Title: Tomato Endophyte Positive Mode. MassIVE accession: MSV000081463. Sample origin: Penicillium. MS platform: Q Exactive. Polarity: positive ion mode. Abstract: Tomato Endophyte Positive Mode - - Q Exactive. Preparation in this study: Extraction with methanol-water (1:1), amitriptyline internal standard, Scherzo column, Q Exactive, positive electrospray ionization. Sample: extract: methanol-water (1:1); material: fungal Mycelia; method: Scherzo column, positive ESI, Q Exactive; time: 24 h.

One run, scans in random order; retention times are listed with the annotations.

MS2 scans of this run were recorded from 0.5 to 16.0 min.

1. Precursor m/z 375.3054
81.0701, 16.8% C6H9+ / 83.0858, 15.5% C6H11+ / 95.0857, 16.3% C7H11+ / 155.0858, 19.4% C12H11+ / 157.1015, 77.1% C12H13+
183.1171, 16.4% C14H15+ / 195.1171, 27.0% C15H15+ / 197.1328, 14.8% C15H17+ / 209.1329, 24.8% C16H17+ / 221.1330, 37.6% C17H17+
223.1486, 21.7% C17H19+ / 235.1486, 15.0% C18H19+ / 249.1641, 31.0% C19H21+ / 375.3054, 100.0% C28H39+ (precursor)
ID: The ion is C28H39+. RT = 847 s

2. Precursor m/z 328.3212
83.0858, 8.5% C6H11+ / 86.0603, 3.1% / 97.1014, 10.5% C7H13+ / 111.1170, 4.3% C8H15+ / 268.3001, 100.0% C18H38N+ (C2H4O2 lost)
310.3102, 30.5% C20H40NO+ (H2O lost) / 328.3217, 3.4% C20H42NO2+ (precursor)
ID: Likely formula C20H41NO2 ([M+H]+, ion C20H42NO2+). RT = 868 s.
Chance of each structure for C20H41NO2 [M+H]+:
- 10% N-[(2S,3R)-3-hydroxyoctadecan-2-yl]acetamide, CCCCCCCCCCCCCCCC(O)C(C)NC(C)=O
- 7% N-(18-hydroxyoctadecyl)acetamide, CC(=O)NCCCCCCCCCCCCCCCCCCO
- 4% NAE 18:0, CCCCCCCCCCCCCCCCCC(=O)NCCO
- 79% not listed

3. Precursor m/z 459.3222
123.0417, 6.1% / 138.0916, 4.9% C8H12NO+ / 140.0709, 15.3% C7H10NO2+ / 168.0661, 10.5% C8H10NO3+ / 177.1024, 6.2% C10H13N2O+
205.0974, 19.4% C11H13N2O2+ / 275.1755, 75.4% C16H23N2O2+ / 303.2322, 5.0% C20H31O2+ / 304.2339, 4.7% / 403.2032, 6.5%
413.3168, 5.9% C26H41N2O2+ (CH2O2 lost) / 431.3274, 43.1% C26H43N2O3+ (CO lost) / 441.3118, 100.0% C27H41N2O3+ (H2O lost) / 459.3203, 24.5% C27H43N2O4+ (precursor)
ID: The ion is C27H43N2O4+. RT = 861 s

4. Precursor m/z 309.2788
81.0702, 74.2% C6H9+ / 83.0858, 56.3% C6H11+ / 95.0858, 81.6% C7H11+ / 97.1014, 51.3% C7H13+ / 107.0857, 31.1% C8H11+
109.1015, 48.0% C8H13+ / 119.0858, 28.3% C9H11+ / 121.1014, 33.0% C9H13+ / 123.1170, 27.4% C9H15+ / 133.1014, 35.4% C10H13+
147.1172, 26.0% C11H15+ / 149.1328, 26.2% C11H17+ / 245.2268, 100.0% C18H29+ (C2H8O2 lost) / 263.2372, 76.3% C18H31O+ (C2H6O lost)
ID: FA 18:2 ethyl ester, C20H36O2, [M+H]+ (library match). RT = 934 s

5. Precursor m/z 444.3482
79.0545, 16.7% C6H7+ / 83.0857, 7.4% C6H11+ / 91.0538, 11.7% C7H7+ / 105.0702, 6.6% C8H9+ / 107.0857, 100.0% C8H11+
109.0650, 6.9% C7H9O+ / 125.0964, 6.2% C8H13O+ / 284.2008, 9.3% C19H26NO+ / 302.2109, 12.9% C19H28NO2+ / 376.3028, 6.6%
408.3268, 35.1% C28H42NO+ (2 H2O lost) / 426.3382, 34.0% C28H44NO2+ (H2O lost) / 427.3461, 13.2% C28H45NO2+• / 444.3533, 13.4%
ID: The ion is C28H46NO3+. RT = 862 s

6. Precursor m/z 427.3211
81.0702, 25.4% C6H9+ / 83.0858, 40.9% C6H11+ / 93.0701, 33.3% C7H9+ / 95.0858, 26.1% C7H11+ / 105.0701, 16.6% C8H9+
107.0858, 22.9% C8H11+ / 133.1015, 17.3% C10H13+ / 145.1014, 20.5% C11H13+ / 149.1328, 21.9% C11H17+ / 173.0966, 17.2% C12H13O+
191.1069, 22.4% C12H15O2+ / 315.2323, 23.7% C21H31O2+ / 409.3102, 54.4% C28H41O2+ (H2O lost) / 427.3193, 100.0% C28H43O3+ (precursor)
ID: The ion is C28H43O3+. Likely class: Steroids and steroid derivatives. RT = 848 s

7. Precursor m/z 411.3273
81.0701, 100.0% C6H9+ / 83.0858, 25.7% C6H11+ / 93.0700, 24.2% C7H9+ / 95.0857, 60.6% C7H11+ / 105.0702, 26.0% C8H9+
107.0858, 26.0% C8H11+ / 109.1014, 21.4% C8H13+ / 119.0859, 22.2% C9H11+ / 123.1170, 86.8% C9H15+ / 145.1018, 23.4% C11H13+
175.1122, 38.0% C12H15O+ / 269.1892, 24.9% C19H25O+ / 393.3170, 88.4% C28H41O+ (H2O lost) / 411.3287, 64.1% C28H43O2+ (precursor)
ID: The ion is C28H43O2+. RT = 872 s

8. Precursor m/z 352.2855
79.0546, 7.5% C6H7+ / 81.0701, 25.0% C6H9+ / 90.0551, 100.0% C3H8NO2+ / 91.0546, 2.9% C7H7+ / 93.0702, 3.7% C7H9+
95.0856, 20.5% C7H11+ / 109.1015, 8.5% C8H13+ / 121.1011, 3.7% C9H13+ / 123.1170, 3.5% C9H15+ / 133.1016, 4.0% C10H13+
245.2270, 7.1% C18H29+ / 263.2374, 6.7% C18H31O+ (C3H7NO2 lost) / 306.2815, 3.4% / 352.2858, 6.6% C21H38NO3+ (precursor)
ID: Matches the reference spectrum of FA 18:2 amide of alanine: C21H37NO3, ion [M+H]+. Double-bond position and branching are not determined. RT = 879 s

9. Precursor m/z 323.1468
118.8994, 4.8% / 123.0419, 6.1% C5H8NaO2+ / 205.7956, 5.0% / 209.0790, 7.2% C9H14NaO4+ / 235.1316, 6.5% C12H20NaO3+ (C3H4O3 lost)
265.1052, 10.8% C12H18NaO5+ (C3H6O lost) / 323.1472, 100.0% C15H24NaO6+ (precursor)
ID: Likely formula C15H24O6 ([M+Na]+, ion C15H24NaO6+). RT = 892 s.
Chance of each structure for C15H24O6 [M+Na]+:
- 6% C=CCOC1C(C2COC(C)(C)O2)OC2OC(C)(C)OC21
- 6% C=CCC1(O)C(C2COC(C)(C)O2)OC2OC(C)(C)OC21
- 3% C=CC1(O)C2OC(C)(C)OC2OC1(C)C1COC(C)(C)O1
- 85% not listed

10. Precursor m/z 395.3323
81.0703, 36.9% C6H9+ / 83.0857, 100.0% C6H11+ / 95.0855, 27.3% C7H11+ / 125.1326, 38.9% C9H17+ / 157.1019, 28.2% C12H13+
199.1485, 29.7% C15H19+ / 211.1486, 33.4% C16H19+ / 251.1798, 36.5% C19H23+ / 253.1951, 26.3% C19H25+ / 269.1908, 22.1% C19H25O+
293.2267, 27.7% C22H29+ / 311.2365, 29.6% C22H31O+ (C6H12 lost) / 377.3201, 36.5% C28H41+ (H2O lost) / 395.3311, 82.3% C28H43O+ (precursor)
ID: The ion is C28H43O+. RT = 867 s.
Chance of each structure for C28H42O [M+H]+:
- 10% CC(C)C(C)C=CC(C)C1CC=C2C3=C(CCC21C)C1(C)CCC(O)CC1=CC3
- 90% not listed

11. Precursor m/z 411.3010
186.1157, 8.9% C12H14N2+• / 187.1232, 6.8% C12H15N2+ / 198.1146, 3.6% C13H14N2+• / 199.1230, 7.0% C13H15N2+ / 210.1154, 6.0% C14H14N2+•
211.1232, 19.8% C14H15N2+ / 213.1390, 6.8% C14H17N2+ / 228.1629, 7.5% C15H20N2+• / 243.1859, 3.0% C16H23N2+ / 337.2267, 3.7% C22H29N2O+ (C4H10O lost)
340.2151, 18.2% C21H28N2O2+• / 355.2388, 9.1% C22H31N2O2+ (C4H8 lost) / 393.2903, 9.4% C26H37N2O+ (H2O lost) / 411.3010, 100.0% C26H39N2O2+ (precursor)
ID: The ion is C26H39N2O2+. RT = 867 s

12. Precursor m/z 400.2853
214.1235, 2.1% / 314.2477, 14.3% C21H32NO+ (C4H6O2 lost) / 326.2480, 18.4% C22H32NO+ (C3H6O2 lost) / 354.2800, 54.4% C24H36NO+ (CH2O2 lost) / 382.2750, 100.0% C25H36NO2+ (H2O lost)
400.2851, 25.3% C25H38NO3+ (precursor)
ID: The ion is C25H38NO3+. RT = 848 s

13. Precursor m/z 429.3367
81.0702, 25.6% C6H9+ / 83.0858, 19.5% C6H11+ / 93.0700, 23.9% C7H9+ / 95.0857, 75.1% C7H11+ / 97.1015, 15.4% C7H13+
105.0702, 14.9% C8H9+ / 107.0857, 14.9% C8H11+ / 109.1015, 23.5% C8H13+ / 119.0857, 14.9% C9H11+ / 123.1172, 15.8% C9H15+
145.1015, 17.7% C11H13+ / 317.2478, 24.4% C21H33O2+ / 411.3262, 50.4% C28H43O2+ (H2O lost) / 429.3367, 100.0% C28H45O3+ (precursor)
ID: The ion is C28H45O3+. RT = 858 s

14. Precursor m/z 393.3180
81.0701, 74.1% C6H9+ / 83.0858, 56.7% C6H11+ / 95.0857, 73.0% C7H11+ / 109.1015, 51.5% C8H13+ / 123.1170, 41.1% C9H15+
157.1015, 47.2% C12H13+ / 197.1327, 39.5% C15H17+ / 209.1330, 54.2% C16H17+ / 215.1437, 44.9% C15H19O+ / 223.1489, 42.7% C17H19+
227.1440, 56.1% C16H19O+ / 249.1645, 48.5% C19H21+ / 267.1746, 75.6% C19H23O+ / 375.3053, 100.0% C28H39+ (H2O lost)
ID: The ion is C28H41O+. RT = 851 s

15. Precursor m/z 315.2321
81.0701, 7.1% C6H9+ / 83.0857, 8.7% C6H11+ / 93.0700, 10.5% C7H9+ / 95.0857, 6.6% C7H11+ / 105.0700, 6.5% C8H9+
107.0857, 10.4% C8H11+ / 119.0856, 4.7% C9H11+ / 121.1013, 4.4% C9H13+ / 143.0858, 5.1% C11H11+ / 145.1014, 6.1% C11H13+
149.1327, 8.8% C11H17+ / 157.1015, 4.5% C12H13+ / 199.1485, 4.0% C15H19+ / 315.2321, 100.0% C21H31O2+ (precursor)
ID: The ion is C21H31O2+. RT = 852 s
